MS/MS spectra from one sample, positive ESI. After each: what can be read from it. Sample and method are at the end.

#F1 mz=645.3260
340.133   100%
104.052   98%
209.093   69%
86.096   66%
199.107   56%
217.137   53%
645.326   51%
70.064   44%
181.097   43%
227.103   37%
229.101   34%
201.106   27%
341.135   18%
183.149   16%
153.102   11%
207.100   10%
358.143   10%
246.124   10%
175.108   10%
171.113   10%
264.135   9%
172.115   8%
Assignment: C28H49N6O9S+; most likely C28H48N6O9S as [M+H]+. No structure assigned. Class: Polypeptides. tR 5.1 min.
Chance of each structure for C28H48N6O9S [M+H]+: CCC(C)C(NC(=O)C(CCSC)NC(=O)C1CCCN1C(=O)C(N)CCC(=O)O)C(=O)NCC(=O)NC(C(=O)O)C(C)C, p=0.30 | CSCCC(NC(=O)C1CCCN1C(=O)C(N)CCC(=O)O)C(=O)NC(CC(C)C)C(=O)NCC(=O)NC(C(=O)O)C(C)C (in silico), p=0.06 | not listed, p=0.64

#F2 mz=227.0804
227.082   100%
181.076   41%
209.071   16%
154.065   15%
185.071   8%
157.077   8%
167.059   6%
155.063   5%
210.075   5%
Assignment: C13H11N2O2+; most likely C13H10N2O2 as [M+H]+. No structure assigned. tR 6.3 min.
Chance of each structure for C13H10N2O2 [M+H]+: Sphecoline G, CC(=O)c1nc(O)cc2c1[nH]c1ccccc12, p=0.46 | 4-methyl-1,10-dihydro-1,10-phenanthroline-2,9-dione, Cc1cc(=O)[nH]c2c1ccc1ccc(=O)[nH]c12, p=0.07 | C=C(O)c1c[nH]c2c(=O)[nH]c3ccccc3c12, p=0.03 | CC(=O)c1cc(=O)[nH]c2[nH]c3ccccc3c12 (in silico), p=0.03 | not listed, p=0.41

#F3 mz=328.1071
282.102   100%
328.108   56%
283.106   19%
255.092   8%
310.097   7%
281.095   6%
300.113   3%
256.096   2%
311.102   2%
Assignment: C20H14N3O2+; most likely C20H13N3O2 as [M+H]+. No structure assigned. tR 6.6 min.
Chance of each structure for C20H13N3O2 [M+H]+: 1-(1H-indol-3-yl)-9H-pyrido[3,4-b]indole-3-carboxylic acid, O=C(O)c1cc2c([nH]c3ccccc32)c(-c2c[nH]c3ccccc23)n1, p=0.27 | Bisindolylmaleimide, O=C1N=C(O)C(c2c[nH]c3ccccc23)=C1c1c[nH]c2ccccc12, p=0.07 | 5,8-diphenylpyrido[3,4-d]pyridazine-7-carboxylic acid, O=C(O)c1nc(-c2ccccc2)c2cnncc2c1-c1ccccc1, p=0.05 | O=C1NC(O)c2c1c1c3ccccc3[nH]c1c1[nH]c3ccccc3c21, p=0.03 | not listed, p=0.58

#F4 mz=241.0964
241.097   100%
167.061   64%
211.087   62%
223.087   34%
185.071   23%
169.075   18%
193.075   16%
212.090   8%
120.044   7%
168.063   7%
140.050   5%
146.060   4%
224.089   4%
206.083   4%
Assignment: C14H13N2O2+; most likely C14H12N2O2 as [M+H]+. No structure assigned. tR 6.6 min.
Chance of each structure for C14H12N2O2 [M+H]+: 3-hydroxy-1-(9H-pyrido[3,4-b]indol-1-yl)propan-1-one, O=C(CCO)c1nccc2c1[nH]c1ccccc12 (in silico), p=0.19 | not listed, p=0.81

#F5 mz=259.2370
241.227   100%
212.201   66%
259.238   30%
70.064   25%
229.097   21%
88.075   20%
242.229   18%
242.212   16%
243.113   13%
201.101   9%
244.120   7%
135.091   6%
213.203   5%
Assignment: C14H31N2O2+; most likely C14H30N2O2 as [M+H]+. No structure assigned. tR 7.2 min.

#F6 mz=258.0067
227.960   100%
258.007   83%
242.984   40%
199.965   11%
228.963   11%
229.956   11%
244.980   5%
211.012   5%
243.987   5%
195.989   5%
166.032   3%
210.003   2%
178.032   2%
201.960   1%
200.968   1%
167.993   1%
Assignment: C10H12NOS3+; most likely C10H11NOS3 as [M+H]+. No structure assigned. Class: Benzothiazoles. tR 8.2 min.
Chance of each structure for C10H11NOS3 [M+H]+: CSc1cc(O)c(SC)c2sc(C)nc12 (in silico), p=0.09 | COc1cc(SC)c2nc(SC)sc2c1 (in silico), p=0.09 | not listed, p=0.82

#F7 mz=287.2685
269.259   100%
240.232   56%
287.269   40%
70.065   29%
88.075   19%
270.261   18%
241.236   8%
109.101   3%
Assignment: C16H35N2O2+; most likely C16H34N2O2 as [M+H]+. No structure assigned. tR 8.7 min.
Chance of each structure for C16H34N2O2 [M+H]+: N-[3-[hydroxy(methyl)amino]propyl]dodecanamide, CCCCCCCCCCCC(=O)NCCCN(C)O, p=0.11 | not listed, p=0.89

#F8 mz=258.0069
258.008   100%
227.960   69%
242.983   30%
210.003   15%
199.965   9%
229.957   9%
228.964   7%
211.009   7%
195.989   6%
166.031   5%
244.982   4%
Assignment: C10H12NOS3+; most likely C10H11NOS3 as [M+H]+. No structure assigned. Class: Benzothiazoles. tR 9.4 min.
Chance of each structure for C10H11NOS3 [M+H]+: CSc1cc(O)c(SC)c2sc(C)nc12 (in silico), p=0.09 | COc1cc(SC)c2nc(SC)sc2c1 (in silico), p=0.09 | not listed, p=0.82

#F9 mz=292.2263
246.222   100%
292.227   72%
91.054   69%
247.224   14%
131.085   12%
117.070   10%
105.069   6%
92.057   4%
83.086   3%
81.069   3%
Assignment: C18H30NO2+; most likely C18H29NO2 as [M+H]+. No structure assigned. tR 9.4 min.
Chance of each structure for C18H29NO2 [M+H]+: NC(CCCCCCCCCCc1ccccc1)C(=O)O (in silico), p=0.20 | not listed, p=0.80

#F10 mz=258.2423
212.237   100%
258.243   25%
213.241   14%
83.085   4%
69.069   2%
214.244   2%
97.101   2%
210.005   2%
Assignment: C15H32NO2+; most likely C15H31NO2 as [M+H]+. No structure assigned. tR 9.9 min.
Chance of each structure for C15H31NO2 [M+H]+: 2-aminopentadecanoic acid, CCCCCCCCCCCCCC(N)C(=O)O, p=0.26 | not listed, p=0.74

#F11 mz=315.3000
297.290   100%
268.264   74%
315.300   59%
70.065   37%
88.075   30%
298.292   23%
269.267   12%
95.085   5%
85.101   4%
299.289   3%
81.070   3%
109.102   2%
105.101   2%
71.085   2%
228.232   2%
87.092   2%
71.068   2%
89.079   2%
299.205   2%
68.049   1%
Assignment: Composition C18H39N2O2+; not identified further. tR 10.0 min.

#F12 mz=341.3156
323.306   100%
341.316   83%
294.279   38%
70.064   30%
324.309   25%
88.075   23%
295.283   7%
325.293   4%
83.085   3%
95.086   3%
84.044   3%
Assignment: Tentative composition C20H41N2O2+. tR 10.3 min.

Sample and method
Sample origin: Burkholderia
Acquired on: impact
Treatment: untreated control
Medium: LB
Time: 48 h
Extract: ethyl acetate
Strain: Burkholderia cenocepacia J2315
Project: Burkholderia trimethoprim LB
